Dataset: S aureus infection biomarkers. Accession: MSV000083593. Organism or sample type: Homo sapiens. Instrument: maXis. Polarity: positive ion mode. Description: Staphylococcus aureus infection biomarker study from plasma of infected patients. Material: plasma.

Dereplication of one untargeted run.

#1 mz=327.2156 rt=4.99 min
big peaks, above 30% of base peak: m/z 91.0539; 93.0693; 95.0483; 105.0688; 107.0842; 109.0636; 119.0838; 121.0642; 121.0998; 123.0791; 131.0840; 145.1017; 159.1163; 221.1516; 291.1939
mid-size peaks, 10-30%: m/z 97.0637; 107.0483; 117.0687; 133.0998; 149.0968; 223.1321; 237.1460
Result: The ion is C18H31O5+.

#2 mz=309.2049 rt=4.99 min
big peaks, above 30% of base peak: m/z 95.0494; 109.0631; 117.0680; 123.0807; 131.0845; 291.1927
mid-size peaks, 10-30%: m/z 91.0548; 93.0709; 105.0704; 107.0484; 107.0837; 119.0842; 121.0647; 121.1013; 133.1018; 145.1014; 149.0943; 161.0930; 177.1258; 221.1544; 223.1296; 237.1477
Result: The ion is C18H29O4+.

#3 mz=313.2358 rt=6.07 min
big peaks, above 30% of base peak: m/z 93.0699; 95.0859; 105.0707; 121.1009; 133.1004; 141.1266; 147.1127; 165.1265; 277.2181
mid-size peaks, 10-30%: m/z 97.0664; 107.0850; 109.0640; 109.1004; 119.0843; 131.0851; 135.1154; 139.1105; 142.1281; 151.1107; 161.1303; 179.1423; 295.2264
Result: The ion is C18H33O4+.

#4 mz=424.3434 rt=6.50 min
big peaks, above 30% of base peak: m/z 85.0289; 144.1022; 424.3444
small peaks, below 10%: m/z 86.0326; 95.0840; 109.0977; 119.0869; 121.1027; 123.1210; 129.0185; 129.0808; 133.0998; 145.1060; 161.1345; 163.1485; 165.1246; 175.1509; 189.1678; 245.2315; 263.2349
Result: Lipid CAR 18:2 (C25H46NO4, [M]+); chains and positions are not fixed.

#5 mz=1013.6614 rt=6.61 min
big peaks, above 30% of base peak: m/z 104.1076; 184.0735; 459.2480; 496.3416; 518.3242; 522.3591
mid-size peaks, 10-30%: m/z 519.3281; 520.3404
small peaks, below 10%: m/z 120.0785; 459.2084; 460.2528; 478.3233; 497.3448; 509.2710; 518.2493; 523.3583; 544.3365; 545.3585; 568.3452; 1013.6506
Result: The ion is C48H100N2NaO14P2+.

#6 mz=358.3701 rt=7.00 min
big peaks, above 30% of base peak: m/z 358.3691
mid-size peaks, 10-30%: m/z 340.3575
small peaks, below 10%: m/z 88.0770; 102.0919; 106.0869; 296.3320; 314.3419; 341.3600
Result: Ion formula probably C22H48NO2+.
Candidates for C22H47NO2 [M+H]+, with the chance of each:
- 0.11 Stearyldiethanolamine, CCCCCCCCCCCCCCCCCCN(CCO)CCO
- 0.89 other

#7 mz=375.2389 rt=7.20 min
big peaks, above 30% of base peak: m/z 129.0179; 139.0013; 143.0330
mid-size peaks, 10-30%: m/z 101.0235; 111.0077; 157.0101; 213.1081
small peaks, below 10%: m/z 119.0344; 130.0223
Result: Likely formula C19H34O7 ([M+H]+, ion C19H35O7+). Class: Carboxylic acids and derivatives.

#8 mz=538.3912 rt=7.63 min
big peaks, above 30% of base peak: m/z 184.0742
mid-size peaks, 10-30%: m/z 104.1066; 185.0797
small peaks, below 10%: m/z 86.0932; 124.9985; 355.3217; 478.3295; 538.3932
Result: LPC 19:0, C27H56NO7P, [M+H]+ (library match).

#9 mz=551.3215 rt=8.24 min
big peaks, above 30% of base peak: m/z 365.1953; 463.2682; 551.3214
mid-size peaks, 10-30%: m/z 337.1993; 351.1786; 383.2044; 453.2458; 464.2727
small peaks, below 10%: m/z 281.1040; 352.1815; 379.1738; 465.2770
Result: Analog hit: Butyryl trihexyl citrate | CCCCCCOC(=O)CC(CC(=O)OCCCCCC)(OC(=O)CCC)C(=O)OCCCCCC | [M+Na]+ | delta +13.9793 | +O -H2. So [M+Na]+ of C28H48O9. Reads as CH2 oxidized to a carbonyl. Treat the relationship as a lead only.

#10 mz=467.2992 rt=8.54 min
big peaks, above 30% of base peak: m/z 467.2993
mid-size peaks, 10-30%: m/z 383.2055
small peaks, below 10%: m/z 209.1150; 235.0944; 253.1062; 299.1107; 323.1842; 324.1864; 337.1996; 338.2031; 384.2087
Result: Likely formula C24H44O7 ([M+Na]+, ion C24H44NaO7+). Class: Carboxylic acids and derivatives.
Candidates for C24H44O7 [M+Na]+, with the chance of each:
- 0.21 trihexyl 2-hydroxypropane-1,2,3-tricarboxylate, CCCCCCOC(=O)CC(O)(CC(=O)OCCCCCC)C(=O)OCCCCCC
- 0.06 tris(3-methylpentyl) 2-hydroxypropane-1,2,3-tricarboxylate, CCC(C)CCOC(=O)CC(O)(CC(=O)OCCC(C)CC)C(=O)OCCC(C)CC
- 0.05 tris(2-methylpentyl) 2-hydroxypropane-1,2,3-tricarboxylate, CCCC(C)COC(=O)CC(O)(CC(=O)OCC(C)CCC)C(=O)OCC(C)CCC
- 0.05 CC(C)C(C)COC(=O)CC(O)(CC(=O)OCC(C)C(C)C)C(=O)OCC(C)C(C)C
- 0.04 CCC(C)(C)COC(=O)CC(O)(CC(=O)OCC(C)(C)CC)C(=O)OCC(C)(C)CC
- 0.59 other

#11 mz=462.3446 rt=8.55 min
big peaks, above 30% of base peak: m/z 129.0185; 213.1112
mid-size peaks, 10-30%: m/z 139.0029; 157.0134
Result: Likely formula C24H44O7 ([M+NH4]+, ion C24H48NO7+). Class: Carboxylic acids and derivatives.
Candidates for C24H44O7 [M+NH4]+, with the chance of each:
- 0.44 trihexyl 2-hydroxypropane-1,2,3-tricarboxylate, CCCCCCOC(=O)CC(O)(CC(=O)OCCCCCC)C(=O)OCCCCCC
- 0.07 tris(4-methylpentyl) 2-hydroxypropane-1,2,3-tricarboxylate, CC(C)CCCOC(=O)CC(O)(CC(=O)OCCCC(C)C)C(=O)OCCCC(C)C
- 0.05 tris(3-methylpentyl) 2-hydroxypropane-1,2,3-tricarboxylate, CCC(C)CCOC(=O)CC(O)(CC(=O)OCCC(C)CC)C(=O)OCCC(C)CC
- 0.04 CC(C)CC(C)OC(=O)CC(O)(CC(=O)OC(C)CC(C)C)C(=O)OC(C)CC(C)C
- 0.04 tris(2-methylpentyl) 2-hydroxypropane-1,2,3-tricarboxylate, CCCC(C)COC(=O)CC(O)(CC(=O)OCC(C)CCC)C(=O)OCC(C)CCC
- 0.36 other
